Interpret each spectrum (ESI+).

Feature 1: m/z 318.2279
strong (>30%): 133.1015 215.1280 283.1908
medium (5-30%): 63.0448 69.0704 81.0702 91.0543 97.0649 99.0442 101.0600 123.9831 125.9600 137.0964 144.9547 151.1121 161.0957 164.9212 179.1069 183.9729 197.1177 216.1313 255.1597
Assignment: C16H32NO5+; most likely C16H28O5 as [M+NH4]+. No structure assigned. Estimated probability 0.91. It comes off at 3.5 min.
Annotated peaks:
- 63.0448: C2H7O2+
- 69.0704: C5H9+
- 81.0702: C6H9+
- 91.0543: C7H7+
- 97.0649: C6H9O+
- 99.0442: C5H7O2+
- 101.0600: C5H9O2+
- 133.1015: C10H13+ (loss of C6H19NO5)
- 137.0964: C9H13O+ (loss of C7H19NO4)
- 151.1121: C10H15O+ (loss of C6H17NO4)
- 161.0957: C11H13O+ (loss of C5H19NO4)
- 215.1280: C11H19O4+ (loss of C5H13NO)
- 255.1597: C14H23O4+ (loss of C2H9NO)
- 283.1908: C16H27O4+ (loss of H2O + NH3)

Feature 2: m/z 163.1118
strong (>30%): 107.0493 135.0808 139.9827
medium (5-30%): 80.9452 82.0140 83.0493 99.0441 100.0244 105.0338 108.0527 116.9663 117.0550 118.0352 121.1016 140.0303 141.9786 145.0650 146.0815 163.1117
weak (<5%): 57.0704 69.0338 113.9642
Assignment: Composition C11H15O+; not identified further. Estimated probability 0.99. It comes off at 3.7 min.
Annotated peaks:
- 57.0704: C4H9+ (loss of C7H6O)
- 69.0338: C4H5O+ (loss of C7H10)
- 83.0493: C5H7O+ (loss of C6H8)
- 105.0338: C7H5O+ (loss of C4H10)
- 107.0493: C7H7O+ (loss of C4H8)
- 121.1016: C9H13+ (loss of C2H2O)
- 135.0808: C9H11O+ (loss of C2H4)
- 163.1117: C11H15O+ precursor

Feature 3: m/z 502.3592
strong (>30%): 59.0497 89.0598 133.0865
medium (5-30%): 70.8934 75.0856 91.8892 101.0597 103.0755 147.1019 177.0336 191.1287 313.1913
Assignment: C23H52NO10+; most likely C23H48O10 as [M+NH4]+. No structure assigned. Likely class: Organooxygen compounds. Estimated probability 0.93. It comes off at 3.3 min.
Annotated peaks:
- 59.0497: C3H7O+
- 89.0598: C4H9O2+
- 101.0597: C5H9O2+
- 103.0755: C5H11O2+
- 133.0865: C6H13O3+
- 147.1019: C7H15O3+
- 191.1287: C9H19O4+

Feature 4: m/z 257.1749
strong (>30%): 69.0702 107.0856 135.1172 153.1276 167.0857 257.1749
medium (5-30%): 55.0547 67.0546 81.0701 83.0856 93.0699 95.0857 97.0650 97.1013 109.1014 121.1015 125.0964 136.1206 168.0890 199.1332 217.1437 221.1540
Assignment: Tentative composition C14H25O4+. Estimated probability 0.78. It comes off at 3.9 min.
Annotated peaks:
- 55.0547: C4H7+
- 67.0546: C5H7+ (loss of C9H18O4)
- 69.0702: C5H9+ (loss of C9H16O4)
- 81.0701: C6H9+ (loss of C8H16O4)
- 83.0856: C6H11+ (loss of C8H14O4)
- 93.0699: C7H9+ (loss of C7H16O4)
- 95.0857: C7H11+ (loss of C7H14O4)
- 97.0650: C6H9O+ (loss of C8H16O3)
- 97.1013: C7H13+ (loss of C7H12O4)
- 107.0856: C8H11+ (loss of C6H14O4)
- 109.1014: C8H13+ (loss of C6H12O4)
- 121.1015: C9H13+ (loss of C5H12O4)
- 125.0964: C8H13O+ (loss of C6H12O3)
- 135.1172: C10H15+ (loss of C4H10O4)
- 153.1276: C10H17O+ (loss of C4H8O3)
- 199.1332: C11H19O3+ (loss of C3H6O)
- 217.1437: C11H21O4+ (loss of C3H4)
- 221.1540: C14H21O2+ (loss of 2 H2O)
- 257.1749: C14H25O4+ precursor

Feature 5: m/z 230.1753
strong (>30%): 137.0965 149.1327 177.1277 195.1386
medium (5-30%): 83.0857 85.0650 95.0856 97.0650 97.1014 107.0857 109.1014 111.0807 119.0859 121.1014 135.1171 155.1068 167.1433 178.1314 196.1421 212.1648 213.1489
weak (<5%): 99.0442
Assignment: C12H24NO3+; most likely C12H20O3 as [M+NH4]+. No structure assigned. Likely class: Lactones. Estimated probability 0.94. It comes off at 3.5 min.
Annotated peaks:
- 83.0857: C6H11+ (loss of C6H13NO3)
- 85.0650: C5H9O+ (loss of C7H15NO2)
- 95.0856: C7H11+ (loss of C5H13NO3)
- 97.0650: C6H9O+ (loss of C6H15NO2)
- 97.1014: C7H13+ (loss of C5H11NO3)
- 99.0442: C5H7O2+ (loss of C7H17NO)
- 107.0857: C8H11+ (loss of C4H13NO3)
- 109.1014: C8H13+ (loss of C4H11NO3)
- 111.0807: C7H11O+ (loss of C5H13NO2)
- 119.0859: C9H11+ (loss of C3H13NO3)
- 121.1014: C9H13+ (loss of C3H11NO3)
- 135.1171: C10H15+ (loss of C2H9NO3)
- 137.0965: C9H13O+ (loss of C3H11NO2)
- 149.1327: C11H17+ (loss of CH7NO3)
- 155.1068: C9H15O2+ (loss of C3H9NO)
- 167.1433: C11H19O+ (loss of CH5NO2)
- 177.1277: C12H17O+ (loss of 2 H2O + NH3)
- 195.1386: C12H19O2+ (loss of H2O + NH3)
- 212.1648: C12H22NO2+ (loss of H2O)
- 213.1489: C12H21O3+ (loss of NH3)

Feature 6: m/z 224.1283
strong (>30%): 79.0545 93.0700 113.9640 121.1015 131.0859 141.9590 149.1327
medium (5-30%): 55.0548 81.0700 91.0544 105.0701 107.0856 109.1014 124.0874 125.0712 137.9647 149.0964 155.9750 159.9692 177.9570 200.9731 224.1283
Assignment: Composition C12H18NO3+; not identified further. Estimated probability 0.97. It comes off at 3.7 min.
Annotated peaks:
- 55.0548: C4H7+ (loss of C8H11NO3)
- 79.0545: C6H7+ (loss of C6H11NO3)
- 81.0700: C6H9+ (loss of C6H9NO3)
- 91.0544: C7H7+ (loss of C5H11NO3)
- 93.0700: C7H9+ (loss of C5H9NO3)
- 105.0701: C8H9+ (loss of C4H9NO3)
- 107.0856: C8H11+ (loss of C4H7NO3)
- 109.1014: C8H13+ (loss of C4H5NO3)
- 121.1015: C9H13+ (loss of C3H5NO3)
- 131.0859: C10H11+ (loss of C2H7NO3)
- 149.0964: C10H13O+ (loss of C2H5NO2)
- 149.1327: C11H17+ (loss of CHNO3)
- 224.1283: C12H18NO3+ precursor

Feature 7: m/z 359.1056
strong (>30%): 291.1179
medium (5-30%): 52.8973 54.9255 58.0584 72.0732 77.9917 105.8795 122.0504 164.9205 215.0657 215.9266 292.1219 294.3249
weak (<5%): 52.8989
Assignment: Unassigned. It comes off at 3.3 min.

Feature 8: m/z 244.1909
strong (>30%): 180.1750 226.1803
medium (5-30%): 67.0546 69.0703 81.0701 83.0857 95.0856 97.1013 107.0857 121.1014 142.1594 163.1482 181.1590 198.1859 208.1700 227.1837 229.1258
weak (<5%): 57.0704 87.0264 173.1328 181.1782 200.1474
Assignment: C13H26NO3+; most likely C13H25NO3 as [M+H]+. No structure assigned. Estimated probability 0.97. It comes off at 3.8 min.
Annotated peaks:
- 67.0546: C5H7+ (loss of C8H19NO3)
- 69.0703: C5H9+ (loss of C8H17NO3)
- 81.0701: C6H9+ (loss of C7H17NO3)
- 83.0857: C6H11+ (loss of C7H15NO3)
- 95.0856: C7H11+ (loss of C6H15NO3)
- 97.1013: C7H13+ (loss of C6H13NO3)
- 107.0857: C8H11+ (loss of C5H15NO3)
- 121.1014: C9H13+ (loss of C4H13NO3)
- 142.1594: C9H20N+ (loss of C4H6O3)
- 163.1482: C12H19+ (loss of CH7NO3)
- 173.1328: C13H17+ (loss of H9NO3)
- 180.1750: C12H22N+ (loss of CH2O2 + H2O)
- 181.1590: C12H21O+ (loss of CH5NO2)
- 198.1859: C12H24NO+ (loss of CH2O2)
- 208.1700: C13H22NO+ (loss of 2 H2O)
- 226.1803: C13H24NO2+ (loss of H2O)
Ranked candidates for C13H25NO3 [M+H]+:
- 13-amino-13-oxotridecanoic acid, NC(=O)CCCCCCCCCCCC(=O)O (in silico), p=0.21
- something else, p=0.79

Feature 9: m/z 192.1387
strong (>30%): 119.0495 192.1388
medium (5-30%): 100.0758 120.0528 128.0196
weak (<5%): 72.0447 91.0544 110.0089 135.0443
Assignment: Composition C12H18NO+; not identified further. Likely class: Benzene and substituted derivatives. Estimated probability 1.00. It comes off at 4.0 min.
Annotated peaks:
- 100.0758: C5H10NO+ (loss of C7H8)
- 119.0495: C8H7O+ (loss of C4H11N)
- 192.1388: C12H18NO+ precursor

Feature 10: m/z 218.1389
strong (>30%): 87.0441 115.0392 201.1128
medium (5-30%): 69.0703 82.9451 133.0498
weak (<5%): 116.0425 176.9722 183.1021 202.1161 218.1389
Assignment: Composition C10H20NO4+; not identified further. Estimated probability 1.00. It comes off at 3.6 min.
Annotated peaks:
- 69.0703: C5H9+ (loss of C5H11NO4)
- 87.0441: C4H7O2+ (loss of C6H13NO2)
- 115.0392: C5H7O3+ (loss of C5H13NO)
- 133.0498: C5H9O4+ (loss of C5H11N)
- 201.1128: C10H17O4+ (loss of NH3)
- 218.1389: C10H20NO4+ precursor

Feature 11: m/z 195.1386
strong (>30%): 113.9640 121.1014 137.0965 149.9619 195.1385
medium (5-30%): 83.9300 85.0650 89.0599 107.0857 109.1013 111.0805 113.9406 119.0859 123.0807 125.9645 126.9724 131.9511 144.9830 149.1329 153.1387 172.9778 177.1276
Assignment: Composition C12H19O2+; not identified further. Estimated probability 0.99. It comes off at 3.5 min.
Annotated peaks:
- 85.0650: C5H9O+ (loss of C7H10O)
- 107.0857: C8H11+ (loss of C4H8O2)
- 109.1013: C8H13+ (loss of C4H6O2)
- 111.0805: C7H11O+ (loss of C5H8O)
- 119.0859: C9H11+ (loss of C3H8O2)
- 121.1014: C9H13+ (loss of C3H6O2)
- 123.0807: C8H11O+ (loss of C4H8O)
- 137.0965: C9H13O+ (loss of C3H6O)
- 149.1329: C11H17+ (loss of CH2O2)
- 177.1276: C12H17O+ (loss of H2O)
- 195.1385: C12H19O2+ precursor

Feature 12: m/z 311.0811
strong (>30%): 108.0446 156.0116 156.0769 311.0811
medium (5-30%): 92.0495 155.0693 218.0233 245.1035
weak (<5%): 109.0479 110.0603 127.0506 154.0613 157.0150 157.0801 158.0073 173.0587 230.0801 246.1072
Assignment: Sulfadimethoxine, C12H14N4O4S, [M+H]+, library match (level 2). SMILES COc1cc(NS(=O)(=O)c2ccc(N)cc2)nc(OC)n1 Ambiguous: Sulfadoxine (COc1ncnc(NS(=O)(=O)c2ccc(N)cc2)c1OC) fits too. It comes off at 3.4 min.
Annotated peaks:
- 92.0495: C6H6N+
- 108.0446: C6H6NO+
- 110.0603: C6H8NO+
- 127.0506: C5H7N2O2+ (loss of C7H8N2O2S)
- 154.0613: C6H8N3O2+ (loss of C6H7NO2S)
- 156.0116: C6H6NO2S+ (loss of C6H9N3O2)
- 156.0769: C6H10N3O2+ (loss of C6H5NO2S)
- 218.0233: C6H8N3O4S+ (loss of C6H7N)
- 245.1035: C12H13N4O2+ (loss of H2O2S)
- 311.0811: C12H15N4O4S+ precursor

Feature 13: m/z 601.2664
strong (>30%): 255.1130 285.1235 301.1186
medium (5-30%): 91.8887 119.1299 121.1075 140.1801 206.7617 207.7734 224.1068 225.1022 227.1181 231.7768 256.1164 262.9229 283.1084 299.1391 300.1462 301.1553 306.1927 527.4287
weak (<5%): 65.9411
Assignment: C33H37N4O7+; most likely C33H36N4O7 as [M+H]+. No structure assigned. Likely class: Tetrapyrroles and derivatives. Estimated probability 0.95. It comes off at 3.2 min.
Annotated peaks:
- 119.1299: C4H15N4+
- 224.1068: C15H14NO+
- 225.1022: C14H13N2O+
- 227.1181: C14H15N2O+
- 255.1130: C15H15N2O2+
- 283.1084: C16H15N2O3+
- 285.1235: C16H17N2O3+
- 299.1391: C17H19N2O3+
- 301.1186: C16H17N2O4+
- 301.1553: C17H21N2O3+

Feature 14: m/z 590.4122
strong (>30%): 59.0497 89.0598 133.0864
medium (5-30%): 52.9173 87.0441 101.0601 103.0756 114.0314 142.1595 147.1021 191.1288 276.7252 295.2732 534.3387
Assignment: C27H60NO12+; most likely C27H56O12 as [M+NH4]+. No structure assigned. Estimated probability 0.97. It comes off at 3.4 min.
Annotated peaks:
- 59.0497: C3H7O+
- 87.0441: C4H7O2+
- 89.0598: C4H9O2+
- 101.0601: C5H9O2+
- 103.0756: C5H11O2+
- 133.0864: C6H13O3+
- 147.1021: C7H15O3+
- 191.1288: C9H19O4+

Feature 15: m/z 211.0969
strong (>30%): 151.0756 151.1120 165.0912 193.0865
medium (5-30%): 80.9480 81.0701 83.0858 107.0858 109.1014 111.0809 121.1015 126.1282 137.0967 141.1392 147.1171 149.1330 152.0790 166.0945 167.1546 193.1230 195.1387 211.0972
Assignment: C11H15O4+; most likely C11H14O4 as [M+H]+. No structure assigned. Estimated probability 0.93. It comes off at 3.6 min.
Annotated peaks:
- 81.0701: C6H9+ (loss of C5H6O4)
- 83.0858: C6H11+ (loss of C5H4O4)
- 107.0858: C8H11+ (loss of C3H4O4)
- 109.1014: C8H13+ (loss of C3H2O4)
- 111.0809: C7H11O+ (loss of C4H4O3)
- 121.1015: C9H13+ (loss of C2H2O4)
- 137.0967: C9H13O+ (loss of C2H2O3)
- 151.0756: C9H11O2+ (loss of C2H4O2)
- 165.0912: C10H13O2+ (loss of CH2O2)
- 193.0865: C11H13O3+ (loss of H2O)
- 211.0972: C11H15O4+ precursor
Ranked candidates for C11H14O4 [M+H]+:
- 3-(3,5-dimethoxyphenyl)propanoic acid, COc1cc(CCC(=O)O)cc(OC)c1, p=0.19
- something else, p=0.81

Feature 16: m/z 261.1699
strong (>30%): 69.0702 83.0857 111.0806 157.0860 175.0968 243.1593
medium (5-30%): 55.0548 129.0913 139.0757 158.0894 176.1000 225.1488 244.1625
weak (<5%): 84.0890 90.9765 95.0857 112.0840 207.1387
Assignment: C13H25O5+; most likely C13H24O5 as [M+H]+. No structure assigned. Estimated probability 0.99. It comes off at 3.6 min.
Annotated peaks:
- 55.0548: C4H7+
- 69.0702: C5H9+ (loss of C8H16O5)
- 83.0857: C6H11+ (loss of C7H14O5)
- 111.0806: C7H11O+ (loss of C6H14O4)
- 129.0913: C7H13O2+ (loss of C6H12O3)
- 139.0757: C8H11O2+ (loss of C5H14O3)
- 157.0860: C8H13O3+ (loss of C5H12O2)
- 175.0968: C8H15O4+ (loss of C5H10O)
- 225.1488: C13H21O3+ (loss of 2 H2O)
- 243.1593: C13H23O4+ (loss of H2O)
Ranked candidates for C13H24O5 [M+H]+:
- CC(C)(CO)COC(=O)CCCCCCC(=O)O (in silico), p=0.12
- 8-(5-hydroxypentoxy)-8-oxooctanoic acid, O=C(O)CCCCCCC(=O)OCCCCCO, p=0.06
- something else, p=0.82

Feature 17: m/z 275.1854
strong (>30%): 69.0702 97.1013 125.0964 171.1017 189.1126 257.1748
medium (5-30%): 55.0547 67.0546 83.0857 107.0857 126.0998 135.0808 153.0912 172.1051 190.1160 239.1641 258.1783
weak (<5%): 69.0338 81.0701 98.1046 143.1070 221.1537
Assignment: C14H27O5+; most likely C14H26O5 as [M+H]+. No structure assigned. Likely class: Hydroxy acids and derivatives. Estimated probability 0.99. It comes off at 3.9 min.
Annotated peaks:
- 55.0547: C4H7+
- 67.0546: C5H7+
- 69.0338: C4H5O+
- 69.0702: C5H9+
- 81.0701: C6H9+ (loss of C8H18O5)
- 83.0857: C6H11+ (loss of C8H16O5)
- 97.1013: C7H13+ (loss of C7H14O5)
- 107.0857: C8H11+ (loss of C6H16O5)
- 125.0964: C8H13O+ (loss of C6H14O4)
- 135.0808: C9H11O+ (loss of C5H16O4)
- 143.1070: C8H15O2+ (loss of C6H12O3)
- 171.1017: C9H15O3+ (loss of C5H12O2)
- 189.1126: C9H17O4+ (loss of C5H10O)
- 221.1537: C14H21O2+ (loss of 3 H2O)
- 239.1641: C14H23O3+ (loss of 2 H2O)
- 257.1748: C14H25O4+ (loss of H2O)
Ranked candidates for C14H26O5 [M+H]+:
- neopentyl glycol azelate, CC(C)(CO)COC(=O)CCCCCCCC(=O)O, p=0.30
- 9-(5-hydroxypentoxy)-9-oxononanoic acid, O=C(O)CCCCCCCC(=O)OCCCCCO, p=0.09
- something else, p=0.61

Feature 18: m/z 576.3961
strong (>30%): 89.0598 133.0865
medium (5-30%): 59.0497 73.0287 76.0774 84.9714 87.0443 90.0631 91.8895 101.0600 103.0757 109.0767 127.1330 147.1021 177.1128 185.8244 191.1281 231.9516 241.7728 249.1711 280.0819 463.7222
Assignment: C26H58NO12+; most likely C26H54O12 as [M+NH4]+. No structure assigned. Estimated probability 0.96. It comes off at 3.2 min.
Annotated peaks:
- 59.0497: C3H7O+
- 73.0287: C3H5O2+
- 87.0443: C4H7O2+
- 89.0598: C4H9O2+
- 101.0600: C5H9O2+
- 103.0757: C5H11O2+
- 133.0865: C6H13O3+
- 147.1021: C7H15O3+
- 177.1128: C8H17O4+
- 191.1281: C9H19O4+
- 249.1711: C12H25O5+
Ranked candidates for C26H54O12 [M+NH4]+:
- COCCOCCOCCOCCOCCOCCOCCOCCOCCOCCOCCOC(C)C, p=0.21
- CCCOCCOCCOCCOCCOCCOCCOCCOCCOCCOCCOCCOC, p=0.09
- CCCOCCOCCOCCOCC(COCCOCCOCCOC)OCCOCCOCCOC, p=0.04
- something else, p=0.66

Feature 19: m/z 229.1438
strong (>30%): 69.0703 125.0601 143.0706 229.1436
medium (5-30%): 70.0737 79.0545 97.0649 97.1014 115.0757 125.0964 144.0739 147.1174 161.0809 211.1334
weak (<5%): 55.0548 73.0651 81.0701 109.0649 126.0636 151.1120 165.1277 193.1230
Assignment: Composition C12H21O4+; not identified further. Estimated probability 1.00. It comes off at 3.3 min.
Annotated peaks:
- 69.0703: C5H9+ (loss of C7H12O4)
- 73.0651: C4H9O+ (loss of C8H12O3)
- 79.0545: C6H7+ (loss of C6H14O4)
- 97.0649: C6H9O+ (loss of C6H12O3)
- 97.1014: C7H13+ (loss of C5H8O4)
- 115.0757: C6H11O2+ (loss of C6H10O2)
- 125.0601: C7H9O2+ (loss of C5H12O2)
- 125.0964: C8H13O+ (loss of C4H8O3)
- 143.0706: C7H11O3+ (loss of C5H10O)
- 147.1174: C11H15+ (loss of CH6O4)
- 161.0809: C7H13O4+ (loss of C5H8)
- 211.1334: C12H19O3+ (loss of H2O)
- 229.1436: C12H21O4+ precursor

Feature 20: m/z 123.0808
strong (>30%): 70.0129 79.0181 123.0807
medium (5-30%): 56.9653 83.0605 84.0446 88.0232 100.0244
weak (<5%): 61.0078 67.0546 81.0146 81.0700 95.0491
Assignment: C8H11O+; most likely C8H10O as [M+H]+. No structure assigned. Estimated probability 0.98. It comes off at 3.5 min.
Annotated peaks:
- 79.0181: C5H3O+ (loss of C3H8)
- 123.0807: C8H11O+ precursor

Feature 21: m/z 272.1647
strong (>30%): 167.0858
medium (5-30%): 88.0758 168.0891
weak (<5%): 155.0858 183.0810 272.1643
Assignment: C17H21NO2, seen as [M+H]+; assigned to Diphenhydramine-N-oxide, C[N+](C)([O-])CCOC(c1ccccc1)c1ccccc1. Estimated probability 0.93. It comes off at 3.6 min.
Annotated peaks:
- 88.0758: C4H10NO+ (*CC[N+](C)(C)[O-])
- 167.0858: C13H11+ (*C(c1ccccc1)c1ccccc1)
- 272.1643: C17H22NO2+ precursor
Ranked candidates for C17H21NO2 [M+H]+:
- Diphenhydramine-N-oxide, C[N+](C)([O-])CCOC(c1ccccc1)c1ccccc1, p=0.93
- something else, p=0.07

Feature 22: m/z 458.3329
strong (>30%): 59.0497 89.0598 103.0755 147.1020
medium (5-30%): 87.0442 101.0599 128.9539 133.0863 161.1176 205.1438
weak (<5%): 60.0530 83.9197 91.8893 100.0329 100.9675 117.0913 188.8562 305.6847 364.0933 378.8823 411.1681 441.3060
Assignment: C21H48NO9+; most likely C21H44O9 as [M+NH4]+. No structure assigned. Estimated probability 0.97. It comes off at 3.2 min.
Annotated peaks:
- 59.0497: C3H7O+
- 87.0442: C4H7O2+
- 89.0598: C4H9O2+
- 101.0599: C5H9O2+
- 103.0755: C5H11O2+
- 133.0863: C6H13O3+
- 147.1020: C7H15O3+
- 161.1176: C8H17O3+
- 205.1438: C10H21O4+
- 441.3060: C21H45O9+ (loss of NH3)
Ranked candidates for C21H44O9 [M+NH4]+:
- CCCCOCCOCCOCCOCCOCCOCCOCCOCCOC, p=0.17
- something else, p=0.83

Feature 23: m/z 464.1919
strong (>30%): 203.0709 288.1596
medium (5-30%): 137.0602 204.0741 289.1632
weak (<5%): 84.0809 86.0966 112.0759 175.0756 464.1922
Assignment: C23H30NO9+; most likely C23H29NO9 as [M+H]+. No structure assigned. Estimated probability 0.98. It comes off at 3.3 min.
Annotated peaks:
- 137.0602: C8H9O2+
- 203.0709: C12H11O3+
- 288.1596: C17H22NO3+ (loss of C6H8O6)
- 464.1922: C23H30NO9+ precursor
Ranked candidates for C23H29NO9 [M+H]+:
- COc1cc(C=CC=CC(=O)N2CCCCC2)ccc1OC1OC(C(=O)O)C(O)C(O)C1O (in silico), p=0.21
- COc1ccc(C=CC=CC(=O)N2CCCCC2)cc1OC1OC(C(=O)O)C(O)C(O)C1O (in silico), p=0.03
- something else, p=0.76

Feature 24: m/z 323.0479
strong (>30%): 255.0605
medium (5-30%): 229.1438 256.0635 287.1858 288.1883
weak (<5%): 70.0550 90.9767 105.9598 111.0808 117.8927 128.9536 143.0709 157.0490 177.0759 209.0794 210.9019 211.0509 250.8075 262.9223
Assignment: Unassigned. It comes off at 3.6 min.

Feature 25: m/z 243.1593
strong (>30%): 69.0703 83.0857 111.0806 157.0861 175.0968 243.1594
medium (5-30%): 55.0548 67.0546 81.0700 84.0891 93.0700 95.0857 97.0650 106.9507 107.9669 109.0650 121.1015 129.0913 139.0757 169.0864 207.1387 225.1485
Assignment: Composition C13H23O4+; not identified further. Estimated probability 0.99. It comes off at 3.6 min.
Annotated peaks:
- 55.0548: C4H7+ (loss of C9H16O4)
- 67.0546: C5H7+ (loss of C8H16O4)
- 69.0703: C5H9+ (loss of C8H14O4)
- 81.0700: C6H9+ (loss of C7H14O4)
- 83.0857: C6H11+ (loss of C7H12O4)
- 93.0700: C7H9+ (loss of C6H14O4)
- 95.0857: C7H11+ (loss of C6H12O4)
- 97.0650: C6H9O+ (loss of C7H14O3)
- 109.0650: C7H9O+ (loss of C6H14O3)
- 111.0806: C7H11O+ (loss of C6H12O3)
- 121.1015: C9H13+ (loss of C4H10O4)
- 129.0913: C7H13O2+ (loss of C6H10O2)
- 139.0757: C8H11O2+ (loss of C5H12O2)
- 157.0861: C8H13O3+ (loss of C5H10O)
- 169.0864: C9H13O3+ (loss of C4H10O)
- 175.0968: C8H15O4+ (loss of C5H8)
- 207.1387: C13H19O2+ (loss of 2 H2O)
- 225.1485: C13H21O3+ (loss of H2O)
- 243.1594: C13H23O4+ precursor

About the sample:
Sample origin: Homo sapiens
Instrument: Q Exactive
Study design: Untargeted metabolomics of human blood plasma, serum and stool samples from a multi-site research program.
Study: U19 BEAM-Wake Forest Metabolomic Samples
Tags: Serum, Plasma, Fecal
